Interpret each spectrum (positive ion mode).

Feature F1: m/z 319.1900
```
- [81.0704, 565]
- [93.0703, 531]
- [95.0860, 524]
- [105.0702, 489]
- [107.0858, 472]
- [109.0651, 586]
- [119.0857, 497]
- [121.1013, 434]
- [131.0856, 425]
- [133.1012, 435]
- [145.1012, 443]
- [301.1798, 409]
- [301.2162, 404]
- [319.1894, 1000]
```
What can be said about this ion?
Ion formula C19H27O4+; adduct and structure open. It comes off at 9.3 min.
Annotated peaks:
81.0704 C6H9+
93.0703 C7H9+
95.0860 C7H11+
105.0702 C8H9+
107.0858 C8H11+
109.0651 C7H9O+
119.0857 C9H11+
301.1798 C19H25O3+ (loss of H2O)
319.1894 C19H27O4+ precursor

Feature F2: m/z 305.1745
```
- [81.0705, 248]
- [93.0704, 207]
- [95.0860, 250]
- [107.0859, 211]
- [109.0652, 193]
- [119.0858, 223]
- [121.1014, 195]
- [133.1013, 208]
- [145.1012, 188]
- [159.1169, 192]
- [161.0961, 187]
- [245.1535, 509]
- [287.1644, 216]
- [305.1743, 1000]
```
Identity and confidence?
Ion formula C18H25O4+; adduct and structure open. It comes off at 9.3 min.
Annotated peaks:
81.0705 C6H9+
93.0704 C7H9+
95.0860 C7H11+
107.0859 C8H11+ (loss of C10H14O4)
109.0652 C7H9O+ (loss of C11H16O3)
119.0858 C9H11+ (loss of C9H14O4)
159.1169 C12H15+ (loss of C6H10O4)
161.0961 C11H13O+ (loss of C7H12O3)
245.1535 C16H21O2+ (loss of C2H4O2)
287.1644 C18H23O3+ (loss of H2O)
305.1743 C18H25O4+ precursor

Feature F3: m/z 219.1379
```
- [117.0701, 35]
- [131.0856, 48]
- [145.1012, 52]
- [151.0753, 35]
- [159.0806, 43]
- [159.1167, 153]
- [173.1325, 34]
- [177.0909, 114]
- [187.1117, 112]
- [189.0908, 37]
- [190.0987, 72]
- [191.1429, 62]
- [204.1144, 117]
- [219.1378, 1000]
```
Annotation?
Ion formula C14H19O2+; adduct and structure open. It comes off at 9.4 min.
Annotated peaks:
117.0701 C9H9+ (loss of C5H10O2)
151.0753 C9H11O2+ (loss of C5H8)
159.0806 C11H11O+ (loss of C3H8O)
159.1167 C12H15+ (loss of C2H4O2)
173.1325 C13H17+ (loss of CH2O2)
177.0909 C11H13O2+ (loss of C3H6)
187.1117 C13H15O+ (loss of CH4O)
189.0908 C12H13O2+ (loss of C2H6)
190.0987 C12H14O2+•
191.1429 C13H19O+ (loss of CO)
204.1144 C13H16O2+•
219.1378 C14H19O2+ precursor

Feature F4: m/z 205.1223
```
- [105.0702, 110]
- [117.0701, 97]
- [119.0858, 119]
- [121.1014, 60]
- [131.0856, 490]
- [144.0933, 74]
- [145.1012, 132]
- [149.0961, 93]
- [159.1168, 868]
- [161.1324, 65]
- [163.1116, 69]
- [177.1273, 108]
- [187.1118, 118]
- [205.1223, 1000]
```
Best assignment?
Ion formula C13H17O2+; adduct and structure open. It comes off at 9.4 min.
Annotated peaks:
105.0702 C8H9+ (loss of C5H8O2)
117.0701 C9H9+ (loss of C4H8O2)
119.0858 C9H11+ (loss of C4H6O2)
149.0961 C10H13O+ (loss of C3H4O)
159.1168 C12H15+ (loss of CH2O2)
161.1324 C12H17+ (loss of CO2)
163.1116 C11H15O+ (loss of C2H2O)
177.1273 C12H17O+ (loss of CO)
187.1118 C13H15O+ (loss of H2O)
205.1223 C13H17O2+ precursor

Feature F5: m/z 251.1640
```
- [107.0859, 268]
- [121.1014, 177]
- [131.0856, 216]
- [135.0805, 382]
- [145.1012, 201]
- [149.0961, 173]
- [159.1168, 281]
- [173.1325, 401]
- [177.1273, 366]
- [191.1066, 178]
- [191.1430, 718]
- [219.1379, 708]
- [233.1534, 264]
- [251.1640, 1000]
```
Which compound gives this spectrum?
Likely formula C15H22O3 ([M+H]+, ion C15H23O3+). It comes off at 9.4 min.
Annotated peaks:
107.0859 C8H11+ (loss of C7H12O3)
149.0961 C10H13O+ (loss of C5H10O2)
159.1168 C12H15+ (loss of C3H8O3)
173.1325 C13H17+ (loss of C2H6O3)
177.1273 C12H17O+ (loss of C3H6O2)
191.1066 C12H15O2+ (loss of C3H8O)
191.1430 C13H19O+ (loss of C2H4O2)
219.1379 C14H19O2+ (loss of CH4O)
233.1534 C15H21O2+ (loss of H2O)
251.1640 C15H23O3+ precursor

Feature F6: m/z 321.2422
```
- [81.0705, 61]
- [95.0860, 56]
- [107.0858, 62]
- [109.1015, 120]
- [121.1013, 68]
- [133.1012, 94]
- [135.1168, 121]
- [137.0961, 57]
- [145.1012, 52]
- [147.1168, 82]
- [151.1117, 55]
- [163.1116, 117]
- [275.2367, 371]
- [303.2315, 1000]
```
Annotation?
Likely formula C20H32O3 ([M+H]+, ion C20H33O3+). It comes off at 9.4 min.
Annotated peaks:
81.0705 C6H9+
95.0860 C7H11+
107.0858 C8H11+
109.1015 C8H13+
135.1168 C10H15+ (loss of C10H18O3)
137.0961 C9H13O+ (loss of C11H20O2)
147.1168 C11H15+ (loss of C9H18O3)
151.1117 C10H15O+ (loss of C10H18O2)
163.1116 C11H15O+ (loss of C9H18O2)
275.2367 C19H31O+ (loss of CH2O2)
303.2315 C20H31O2+ (loss of H2O)
Structure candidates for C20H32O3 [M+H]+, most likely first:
12,15-Epoxy-13,14-dimethyloctadeca-12,14,16-trienoic acid, CC=Cc1oc(CCCCCCCCCCC(=O)O)c(C)c1C 0.37
6-Oxocativic acid, CC1=CC(=O)C2C(C)(C)CCCC2(C)C1CCC(C)CC(=O)O 0.06
something else 0.57

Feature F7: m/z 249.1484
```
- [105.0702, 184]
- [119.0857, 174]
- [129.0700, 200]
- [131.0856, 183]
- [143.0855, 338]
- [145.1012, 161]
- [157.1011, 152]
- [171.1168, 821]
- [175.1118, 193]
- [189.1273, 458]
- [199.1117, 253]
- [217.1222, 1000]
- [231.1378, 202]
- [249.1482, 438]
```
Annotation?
Ion formula C15H21O3+; adduct and structure open. It comes off at 9.4 min.
Annotated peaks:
105.0702 C8H9+ (loss of C7H12O3)
119.0857 C9H11+ (loss of C6H10O3)
129.0700 C10H9+ (loss of C5H12O3)
143.0855 C11H11+ (loss of C4H10O3)
157.1011 C12H13+ (loss of C3H8O3)
171.1168 C13H15+ (loss of C2H6O3)
175.1118 C12H15O+ (loss of C3H6O2)
189.1273 C13H17O+ (loss of C2H4O2)
199.1117 C14H15O+ (loss of CH6O2)
217.1222 C14H17O2+ (loss of CH4O)
231.1378 C15H19O2+ (loss of H2O)
249.1482 C15H21O3+ precursor

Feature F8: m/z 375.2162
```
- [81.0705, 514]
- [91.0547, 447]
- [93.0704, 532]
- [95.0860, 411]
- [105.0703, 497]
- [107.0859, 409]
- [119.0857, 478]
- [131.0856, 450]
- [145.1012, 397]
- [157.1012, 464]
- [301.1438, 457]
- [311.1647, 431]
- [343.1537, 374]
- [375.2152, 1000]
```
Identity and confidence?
Ion formula C22H31O5+; adduct and structure open. It comes off at 9.4 min.
Annotated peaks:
81.0705 C6H9+
91.0547 C7H7+
93.0704 C7H9+
95.0860 C7H11+
105.0703 C8H9+
107.0859 C8H11+
119.0857 C9H11+
157.1012 C12H13+
301.1438 C18H21O4+ (loss of C4H10O)
311.1647 C20H23O3+ (loss of C2H8O2)
375.2152 C22H31O5+ precursor

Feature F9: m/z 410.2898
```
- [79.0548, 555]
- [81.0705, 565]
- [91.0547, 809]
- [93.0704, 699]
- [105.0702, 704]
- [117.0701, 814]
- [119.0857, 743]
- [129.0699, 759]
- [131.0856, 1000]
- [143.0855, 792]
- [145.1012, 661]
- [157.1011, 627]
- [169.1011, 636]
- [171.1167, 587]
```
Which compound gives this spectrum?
Ion formula C23H40NO5+; adduct and structure open. It comes off at 9.4 min.
Annotated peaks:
79.0548 C6H7+
81.0705 C6H9+
91.0547 C7H7+
93.0704 C7H9+
105.0702 C8H9+
117.0701 C9H9+
119.0857 C9H11+
129.0699 C10H9+
143.0855 C11H11+
157.1011 C12H13+
169.1011 C13H13+
171.1167 C13H15+

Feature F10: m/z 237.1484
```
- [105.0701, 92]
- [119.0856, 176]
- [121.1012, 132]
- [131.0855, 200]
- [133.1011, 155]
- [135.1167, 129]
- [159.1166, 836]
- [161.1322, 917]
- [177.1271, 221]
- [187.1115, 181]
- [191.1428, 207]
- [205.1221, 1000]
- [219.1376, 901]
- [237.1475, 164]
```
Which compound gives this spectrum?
Likely formula C14H20O3 ([M+H]+, ion C14H21O3+). It comes off at 9.4 min.
Annotated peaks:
105.0701 C8H9+ (loss of C6H12O3)
119.0856 C9H11+ (loss of C5H10O3)
135.1167 C10H15+ (loss of C4H6O3)
159.1166 C12H15+ (loss of C2H6O3)
161.1322 C12H17+ (loss of C2H4O3)
177.1271 C12H17O+ (loss of C2H4O2)
187.1115 C13H15O+ (loss of CH6O2)
191.1428 C13H19O+ (loss of CH2O2)
205.1221 C13H17O2+ (loss of CH4O)
219.1376 C14H19O2+ (loss of H2O)
237.1475 C14H21O3+ precursor

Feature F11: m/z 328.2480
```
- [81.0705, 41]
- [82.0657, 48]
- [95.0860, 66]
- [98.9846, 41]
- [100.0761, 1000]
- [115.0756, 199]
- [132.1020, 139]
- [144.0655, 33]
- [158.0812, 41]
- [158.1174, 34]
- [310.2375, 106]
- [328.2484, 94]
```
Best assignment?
Ion formula C18H34NO4+; adduct and structure open. It comes off at 9.4 min.
Annotated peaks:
81.0705 C6H9+
82.0657 C5H8N+
95.0860 C7H11+
100.0761 C5H10NO+
115.0756 C6H11O2+
132.1020 C6H14NO2+ (loss of C12H20O2)
158.0812 C7H12NO3+ (loss of C11H22O)
310.2375 C18H32NO3+ (loss of H2O)
328.2484 C18H34NO4+ precursor

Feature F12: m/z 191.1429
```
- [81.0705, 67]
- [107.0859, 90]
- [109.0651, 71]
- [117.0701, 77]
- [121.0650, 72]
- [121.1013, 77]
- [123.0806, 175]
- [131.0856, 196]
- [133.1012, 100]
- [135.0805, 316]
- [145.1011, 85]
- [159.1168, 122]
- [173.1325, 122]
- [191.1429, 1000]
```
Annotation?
Ion formula C13H19O+; adduct and structure open. Co-elutes with F10, which gives this ion as a fragment: possibly formed in the source. It comes off at 9.4 min.
Annotated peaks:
81.0705 C6H9+ (loss of C7H10O)
107.0859 C8H11+ (loss of C5H8O)
109.0651 C7H9O+ (loss of C6H10)
117.0701 C9H9+ (loss of C4H10O)
121.0650 C8H9O+ (loss of C5H10)
159.1168 C12H15+ (loss of CH4O)
173.1325 C13H17+ (loss of H2O)
191.1429 C13H19O+ precursor

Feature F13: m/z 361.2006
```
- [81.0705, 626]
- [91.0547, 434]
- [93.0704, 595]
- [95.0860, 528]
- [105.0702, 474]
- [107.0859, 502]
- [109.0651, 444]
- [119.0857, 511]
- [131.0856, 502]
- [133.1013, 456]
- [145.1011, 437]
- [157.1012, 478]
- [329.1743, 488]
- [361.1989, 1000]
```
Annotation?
Tentative: Cortisone (C21H28O5, [M+H]+), CC12CCC(=O)C=C1CCC1C2C(=O)CC2(C)C1CCC2(O)C(=O)CO, or a close isomer. Belongs to Lipids and lipid-like molecules / Steroids and steroid derivatives. It comes off at 9.4 min.
Annotated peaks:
81.0705 C6H9+
91.0547 C7H7+
93.0704 C7H9+
95.0860 C7H11+
105.0702 C8H9+
107.0859 C8H11+
109.0651 C7H9O+
119.0857 C9H11+
157.1012 C12H13+
361.1989 C21H29O5+ precursor

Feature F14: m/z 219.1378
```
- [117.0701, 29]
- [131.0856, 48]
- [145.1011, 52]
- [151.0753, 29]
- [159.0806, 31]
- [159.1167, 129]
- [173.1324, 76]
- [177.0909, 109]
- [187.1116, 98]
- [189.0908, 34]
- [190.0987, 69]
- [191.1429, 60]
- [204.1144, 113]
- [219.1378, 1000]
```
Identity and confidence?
Ion formula C14H19O2+; adduct and structure open. It comes off at 9.4 min.
Annotated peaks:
117.0701 C9H9+ (loss of C5H10O2)
151.0753 C9H11O2+ (loss of C5H8)
159.0806 C11H11O+ (loss of C3H8O)
159.1167 C12H15+ (loss of C2H4O2)
173.1324 C13H17+ (loss of CH2O2)
177.0909 C11H13O2+ (loss of C3H6)
187.1116 C13H15O+ (loss of CH4O)
189.0908 C12H13O2+ (loss of C2H6)
190.0987 C12H14O2+•
191.1429 C13H19O+ (loss of CO)
204.1144 C13H16O2+•
219.1378 C14H19O2+ precursor

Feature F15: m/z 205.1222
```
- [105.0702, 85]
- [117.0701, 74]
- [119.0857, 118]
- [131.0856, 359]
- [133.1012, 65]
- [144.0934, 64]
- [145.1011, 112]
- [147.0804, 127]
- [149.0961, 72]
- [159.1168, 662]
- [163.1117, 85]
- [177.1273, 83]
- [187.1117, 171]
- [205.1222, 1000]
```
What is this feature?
Ion formula C13H17O2+; adduct and structure open. It comes off at 9.4 min.
Annotated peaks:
105.0702 C8H9+ (loss of C5H8O2)
117.0701 C9H9+ (loss of C4H8O2)
119.0857 C9H11+ (loss of C4H6O2)
147.0804 C10H11O+ (loss of C3H6O)
149.0961 C10H13O+ (loss of C3H4O)
159.1168 C12H15+ (loss of CH2O2)
163.1117 C11H15O+ (loss of C2H2O)
177.1273 C12H17O+ (loss of CO)
187.1117 C13H15O+ (loss of H2O)
205.1222 C13H17O2+ precursor

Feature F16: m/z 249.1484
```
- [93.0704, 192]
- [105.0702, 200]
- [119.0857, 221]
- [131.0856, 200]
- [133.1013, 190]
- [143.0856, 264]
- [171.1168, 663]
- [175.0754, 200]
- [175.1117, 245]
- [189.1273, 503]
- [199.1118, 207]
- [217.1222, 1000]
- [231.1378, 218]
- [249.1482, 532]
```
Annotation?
Ion formula C15H21O3+; adduct and structure open. It comes off at 9.5 min.
Annotated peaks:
93.0704 C7H9+ (loss of C8H12O3)
105.0702 C8H9+ (loss of C7H12O3)
119.0857 C9H11+ (loss of C6H10O3)
143.0856 C11H11+ (loss of C4H10O3)
171.1168 C13H15+ (loss of C2H6O3)
175.0754 C11H11O2+ (loss of C4H10O)
175.1117 C12H15O+ (loss of C3H6O2)
189.1273 C13H17O+ (loss of C2H4O2)
199.1118 C14H15O+ (loss of CH6O2)
217.1222 C14H17O2+ (loss of CH4O)
231.1378 C15H19O2+ (loss of H2O)
249.1482 C15H21O3+ precursor

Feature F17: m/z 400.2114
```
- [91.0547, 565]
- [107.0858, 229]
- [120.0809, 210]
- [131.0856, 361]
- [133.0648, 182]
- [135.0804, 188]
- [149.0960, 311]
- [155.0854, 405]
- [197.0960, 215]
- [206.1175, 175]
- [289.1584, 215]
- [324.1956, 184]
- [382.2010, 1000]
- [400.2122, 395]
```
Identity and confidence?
Ion formula C23H30NO5+; adduct and structure open. It comes off at 9.5 min.
Annotated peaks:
91.0547 C7H7+
107.0858 C8H11+
120.0809 C8H10N+
133.0648 C9H9O+
149.0960 C10H13O+
155.0854 C12H11+
197.0960 C14H13O+
206.1175 C12H16NO2+ (loss of C11H14O3)
289.1584 C21H21O+ (loss of C2H9NO4)
324.1956 C21H26NO2+ (loss of C2H4O3)
382.2010 C23H28NO4+ (loss of H2O)
400.2122 C23H30NO5+ precursor

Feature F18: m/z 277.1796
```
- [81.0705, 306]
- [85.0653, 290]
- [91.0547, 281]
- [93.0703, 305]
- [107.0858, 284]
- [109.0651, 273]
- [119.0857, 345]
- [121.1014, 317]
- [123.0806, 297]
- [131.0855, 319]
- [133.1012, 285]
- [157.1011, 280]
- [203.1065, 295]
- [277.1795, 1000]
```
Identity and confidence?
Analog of 8-[3-oxo-2-[(E)-pent-2-enyl]cyclopenten-1-yl]octanoic acid (CCC=CCC1=C(CCCCCCCC(=O)O)CCC1=O); mass difference -16.0313, -CH4. Likely C17H24O3, observed as [M+H]+. The scaffold is a hypothesis. It comes off at 9.5 min.
Annotated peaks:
81.0705 C6H9+ (loss of C11H16O3)
91.0547 C7H7+ (loss of C10H18O3)
93.0703 C7H9+ (loss of C10H16O3)
107.0858 C8H11+ (loss of C9H14O3)
109.0651 C7H9O+ (loss of C10H16O2)
119.0857 C9H11+ (loss of C8H14O3)
157.1011 C12H13+ (loss of C5H12O3)
203.1065 C13H15O2+ (loss of C4H10O)
277.1795 C17H25O3+ precursor

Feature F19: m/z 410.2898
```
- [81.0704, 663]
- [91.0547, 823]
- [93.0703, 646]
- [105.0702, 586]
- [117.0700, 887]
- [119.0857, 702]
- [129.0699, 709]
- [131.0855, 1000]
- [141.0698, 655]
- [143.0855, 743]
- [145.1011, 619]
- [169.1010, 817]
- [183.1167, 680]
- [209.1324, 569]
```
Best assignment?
Ion formula C23H40NO5+; adduct and structure open. It comes off at 9.5 min.
Annotated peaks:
81.0704 C6H9+
91.0547 C7H7+
93.0703 C7H9+
105.0702 C8H9+
117.0700 C9H9+
119.0857 C9H11+
129.0699 C10H9+
141.0698 C11H9+
143.0855 C11H11+
169.1010 C13H13+
183.1167 C14H15+
209.1324 C16H17+

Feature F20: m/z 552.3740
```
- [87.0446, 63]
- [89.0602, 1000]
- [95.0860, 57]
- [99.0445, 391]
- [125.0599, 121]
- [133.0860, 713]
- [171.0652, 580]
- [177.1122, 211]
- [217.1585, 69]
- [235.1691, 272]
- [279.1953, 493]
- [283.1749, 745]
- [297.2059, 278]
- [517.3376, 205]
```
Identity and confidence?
Likely formula C27H50O10 ([M+NH4]+, ion C27H54NO10+). It comes off at 9.5 min.
Annotated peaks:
87.0446 C4H7O2+
89.0602 C4H9O2+
95.0860 C7H11+
99.0445 C5H7O2+
125.0599 C7H9O2+
171.0652 C8H11O4+
177.1122 C8H17O4+
217.1585 C15H21O+
235.1691 C15H23O2+
279.1953 C17H27O3+
283.1749 C12H27O7+
297.2059 C17H29O4+
517.3376 C27H49O9+ (loss of H2O + NH3)

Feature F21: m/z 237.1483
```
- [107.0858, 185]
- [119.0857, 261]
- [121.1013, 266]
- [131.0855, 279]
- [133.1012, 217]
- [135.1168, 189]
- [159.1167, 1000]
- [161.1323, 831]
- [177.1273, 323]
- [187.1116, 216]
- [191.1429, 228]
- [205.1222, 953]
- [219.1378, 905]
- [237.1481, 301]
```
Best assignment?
Likely formula C14H20O3 ([M+H]+, ion C14H21O3+). It comes off at 9.5 min.
Annotated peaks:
107.0858 C8H11+ (loss of C6H10O3)
119.0857 C9H11+ (loss of C5H10O3)
135.1168 C10H15+ (loss of C4H6O3)
159.1167 C12H15+ (loss of C2H6O3)
161.1323 C12H17+ (loss of C2H4O3)
177.1273 C12H17O+ (loss of C2H4O2)
187.1116 C13H15O+ (loss of CH6O2)
191.1429 C13H19O+ (loss of CH2O2)
205.1222 C13H17O2+ (loss of CH4O)
219.1378 C14H19O2+ (loss of H2O)
237.1481 C14H21O3+ precursor

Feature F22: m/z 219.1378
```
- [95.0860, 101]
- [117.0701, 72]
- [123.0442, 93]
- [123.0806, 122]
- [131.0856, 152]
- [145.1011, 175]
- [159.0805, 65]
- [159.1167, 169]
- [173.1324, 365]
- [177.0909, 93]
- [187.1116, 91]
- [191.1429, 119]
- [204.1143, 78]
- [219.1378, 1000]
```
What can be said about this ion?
Ion formula C14H19O2+; adduct and structure open. It comes off at 9.5 min.
Annotated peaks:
95.0860 C7H11+ (loss of C7H8O2)
117.0701 C9H9+ (loss of C5H10O2)
123.0442 C7H7O2+ (loss of C7H12)
159.0805 C11H11O+ (loss of C3H8O)
159.1167 C12H15+ (loss of C2H4O2)
173.1324 C13H17+ (loss of CH2O2)
177.0909 C11H13O2+ (loss of C3H6)
187.1116 C13H15O+ (loss of CH4O)
191.1429 C13H19O+ (loss of CO)
204.1143 C13H16O2+•
219.1378 C14H19O2+ precursor

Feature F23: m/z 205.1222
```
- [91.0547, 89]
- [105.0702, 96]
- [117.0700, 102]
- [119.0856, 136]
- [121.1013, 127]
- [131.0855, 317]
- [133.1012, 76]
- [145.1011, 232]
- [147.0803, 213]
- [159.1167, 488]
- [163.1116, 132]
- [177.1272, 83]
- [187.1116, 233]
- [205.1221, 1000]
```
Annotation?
Ion formula C13H17O2+; adduct and structure open. It comes off at 9.5 min.
Annotated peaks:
91.0547 C7H7+ (loss of C6H10O2)
105.0702 C8H9+ (loss of C5H8O2)
117.0700 C9H9+ (loss of C4H8O2)
119.0856 C9H11+ (loss of C4H6O2)
147.0803 C10H11O+ (loss of C3H6O)
159.1167 C12H15+ (loss of CH2O2)
163.1116 C11H15O+ (loss of C2H2O)
177.1272 C12H17O+ (loss of CO)
187.1116 C13H15O+ (loss of H2O)
205.1221 C13H17O2+ precursor

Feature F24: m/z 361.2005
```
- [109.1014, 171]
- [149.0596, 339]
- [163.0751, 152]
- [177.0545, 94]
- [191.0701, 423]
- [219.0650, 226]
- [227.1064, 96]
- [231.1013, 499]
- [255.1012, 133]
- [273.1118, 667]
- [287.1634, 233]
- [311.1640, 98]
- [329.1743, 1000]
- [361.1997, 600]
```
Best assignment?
Ion formula C21H29O5+; adduct and structure open. It comes off at 9.6 min.
Annotated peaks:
109.1014 C8H13+
149.0596 C9H9O2+
163.0751 C10H11O2+ (loss of C11H18O3)
177.0545 C10H9O3+ (loss of C11H20O2)
191.0701 C11H11O3+ (loss of C10H18O2)
219.0650 C12H11O4+ (loss of C9H18O)
227.1064 C15H15O2+ (loss of C6H14O3)
231.1013 C14H15O3+ (loss of C7H14O2)
273.1118 C16H17O4+ (loss of C5H12O)
311.1640 C20H23O3+ (loss of CH6O2)
329.1743 C20H25O4+ (loss of CH4O)
361.1997 C21H29O5+ precursor

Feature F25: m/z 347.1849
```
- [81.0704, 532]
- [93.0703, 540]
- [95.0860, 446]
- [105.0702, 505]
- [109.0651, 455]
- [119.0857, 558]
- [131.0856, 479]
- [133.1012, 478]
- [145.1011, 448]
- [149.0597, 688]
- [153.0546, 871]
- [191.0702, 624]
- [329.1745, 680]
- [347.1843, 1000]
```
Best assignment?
Ion formula C20H27O5+; adduct and structure open. It comes off at 9.6 min.
Annotated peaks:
81.0704 C6H9+
93.0703 C7H9+
95.0860 C7H11+
105.0702 C8H9+
109.0651 C7H9O+
119.0857 C9H11+
149.0597 C9H9O2+ (loss of C11H18O3)
153.0546 C8H9O3+ (loss of C12H18O2)
191.0702 C11H11O3+ (loss of C9H16O2)
329.1745 C20H25O4+ (loss of H2O)
347.1843 C20H27O5+ precursor

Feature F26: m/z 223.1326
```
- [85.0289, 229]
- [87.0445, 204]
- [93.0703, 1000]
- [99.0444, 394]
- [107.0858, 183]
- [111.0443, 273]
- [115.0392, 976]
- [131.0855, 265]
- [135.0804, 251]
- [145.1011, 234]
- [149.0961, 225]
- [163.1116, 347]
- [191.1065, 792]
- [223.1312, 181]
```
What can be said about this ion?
Ion formula C13H19O3+; adduct and structure open. It comes off at 9.6 min.
Annotated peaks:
85.0289 C4H5O2+ (loss of C9H14O)
87.0445 C4H7O2+ (loss of C9H12O)
93.0703 C7H9+ (loss of C6H10O3)
99.0444 C5H7O2+ (loss of C8H12O)
107.0858 C8H11+ (loss of C5H8O3)
111.0443 C6H7O2+ (loss of C7H12O)
115.0392 C5H7O3+ (loss of C8H12)
149.0961 C10H13O+ (loss of C3H6O2)
163.1116 C11H15O+ (loss of C2H4O2)
191.1065 C12H15O2+ (loss of CH4O)
223.1312 C13H19O3+ precursor

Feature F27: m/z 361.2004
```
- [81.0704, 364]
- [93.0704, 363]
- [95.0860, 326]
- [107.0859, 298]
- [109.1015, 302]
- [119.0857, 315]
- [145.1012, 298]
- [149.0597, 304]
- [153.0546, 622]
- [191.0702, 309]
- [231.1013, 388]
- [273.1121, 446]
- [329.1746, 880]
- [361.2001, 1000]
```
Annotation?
Ion formula C21H29O5+; adduct and structure open. It comes off at 9.6 min.
Annotated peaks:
81.0704 C6H9+
93.0704 C7H9+
95.0860 C7H11+
107.0859 C8H11+
109.1015 C8H13+
119.0857 C9H11+
149.0597 C9H9O2+
153.0546 C8H9O3+
191.0702 C11H11O3+ (loss of C10H18O2)
231.1013 C14H15O3+ (loss of C7H14O2)
273.1121 C16H17O4+ (loss of C5H12O)
329.1746 C20H25O4+ (loss of CH4O)
361.2001 C21H29O5+ precursor

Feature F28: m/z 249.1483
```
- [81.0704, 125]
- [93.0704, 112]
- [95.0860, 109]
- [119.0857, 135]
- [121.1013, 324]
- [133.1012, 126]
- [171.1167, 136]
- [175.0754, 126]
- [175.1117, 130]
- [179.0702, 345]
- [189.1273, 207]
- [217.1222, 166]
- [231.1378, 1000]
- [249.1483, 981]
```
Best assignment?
Likely formula C15H20O3 ([M+H]+, ion C15H21O3+). It comes off at 9.7 min.
Annotated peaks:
81.0704 C6H9+ (loss of C9H12O3)
93.0704 C7H9+ (loss of C8H12O3)
95.0860 C7H11+ (loss of C8H10O3)
119.0857 C9H11+ (loss of C6H10O3)
171.1167 C13H15+ (loss of C2H6O3)
175.0754 C11H11O2+ (loss of C4H10O)
175.1117 C12H15O+ (loss of C3H6O2)
179.0702 C10H11O3+ (loss of C5H10)
189.1273 C13H17O+ (loss of C2H4O2)
217.1222 C14H17O2+ (loss of CH4O)
231.1378 C15H19O2+ (loss of H2O)
249.1483 C15H21O3+ precursor

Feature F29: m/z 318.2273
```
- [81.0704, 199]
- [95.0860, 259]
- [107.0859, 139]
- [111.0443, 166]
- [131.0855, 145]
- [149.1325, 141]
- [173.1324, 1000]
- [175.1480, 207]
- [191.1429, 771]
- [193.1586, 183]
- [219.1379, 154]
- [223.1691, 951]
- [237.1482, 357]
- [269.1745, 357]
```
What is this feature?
Ion formula C16H32NO5+; adduct and structure open. It comes off at 9.7 min.
Annotated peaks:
81.0704 C6H9+
95.0860 C7H11+
107.0859 C8H11+
111.0443 C6H7O2+
149.1325 C11H17+ (loss of C5H15NO5)
173.1324 C13H17+ (loss of C3H15NO5)
175.1480 C13H19+ (loss of C3H13NO5)
191.1429 C13H19O+ (loss of C3H13NO4)
193.1586 C13H21O+ (loss of C3H11NO4)
219.1379 C14H19O2+ (loss of C2H13NO3)
223.1691 C14H23O2+ (loss of C2H9NO3)
237.1482 C14H21O3+ (loss of C2H11NO2)
269.1745 C15H25O4+ (loss of CH7NO)

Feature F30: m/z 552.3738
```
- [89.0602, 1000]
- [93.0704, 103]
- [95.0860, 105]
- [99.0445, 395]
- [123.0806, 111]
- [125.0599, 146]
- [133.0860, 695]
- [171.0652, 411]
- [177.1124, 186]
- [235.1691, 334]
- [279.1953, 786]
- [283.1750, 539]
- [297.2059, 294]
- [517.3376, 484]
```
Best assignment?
Likely formula C27H50O10 ([M+NH4]+, ion C27H54NO10+). It comes off at 9.7 min.
Annotated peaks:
89.0602 C4H9O2+
93.0704 C7H9+
95.0860 C7H11+
99.0445 C5H7O2+
125.0599 C7H9O2+
171.0652 C8H11O4+
177.1124 C8H17O4+
235.1691 C15H23O2+
279.1953 C17H27O3+
283.1750 C12H27O7+
297.2059 C17H29O4+
517.3376 C27H49O9+ (loss of H2O + NH3)

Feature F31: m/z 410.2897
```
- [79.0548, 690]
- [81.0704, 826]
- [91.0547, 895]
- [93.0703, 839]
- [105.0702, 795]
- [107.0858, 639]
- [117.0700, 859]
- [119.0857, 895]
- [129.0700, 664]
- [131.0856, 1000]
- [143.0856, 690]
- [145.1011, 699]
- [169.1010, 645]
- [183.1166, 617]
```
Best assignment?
Ion formula C23H40NO5+; adduct and structure open. It comes off at 9.7 min.
Annotated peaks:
79.0548 C6H7+
81.0704 C6H9+
91.0547 C7H7+
93.0703 C7H9+
105.0702 C8H9+
107.0858 C8H11+
117.0700 C9H9+
119.0857 C9H11+
129.0700 C10H9+
143.0856 C11H11+
169.1010 C13H13+
183.1166 C14H15+

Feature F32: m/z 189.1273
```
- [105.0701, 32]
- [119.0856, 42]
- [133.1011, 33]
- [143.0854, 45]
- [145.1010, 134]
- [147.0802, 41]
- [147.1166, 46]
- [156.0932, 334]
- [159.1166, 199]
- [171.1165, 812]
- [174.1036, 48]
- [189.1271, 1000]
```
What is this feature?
Ion formula C13H17O+; adduct and structure open. It comes off at 9.7 min.
Annotated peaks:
119.0856 C9H11+ (loss of C4H6O)
143.0854 C11H11+ (loss of C2H6O)
147.0802 C10H11O+ (loss of C3H6)
147.1166 C11H15+ (loss of C2H2O)
156.0932 C12H12+•
159.1166 C12H15+ (loss of CH2O)
171.1165 C13H15+ (loss of H2O)
189.1271 C13H17O+ precursor

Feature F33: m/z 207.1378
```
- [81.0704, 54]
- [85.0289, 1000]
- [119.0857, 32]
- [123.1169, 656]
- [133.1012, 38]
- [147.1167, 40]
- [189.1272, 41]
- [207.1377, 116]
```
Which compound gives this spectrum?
Ion formula C13H19O2+; adduct and structure open. It comes off at 9.7 min.
Annotated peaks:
81.0704 C6H9+ (loss of C7H10O2)
85.0289 C4H5O2+ (loss of C9H14)
123.1169 C9H15+ (loss of C4H4O2)
189.1272 C13H17O+ (loss of H2O)
207.1377 C13H19O2+ precursor

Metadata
Source given for the study: environmental samples
MS platform: Q Exactive
Preparation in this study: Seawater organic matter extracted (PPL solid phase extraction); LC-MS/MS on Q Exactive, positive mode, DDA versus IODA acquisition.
Sample: method: IODA acquisition, positive mode; material: seawater dissolved organic matter
Study: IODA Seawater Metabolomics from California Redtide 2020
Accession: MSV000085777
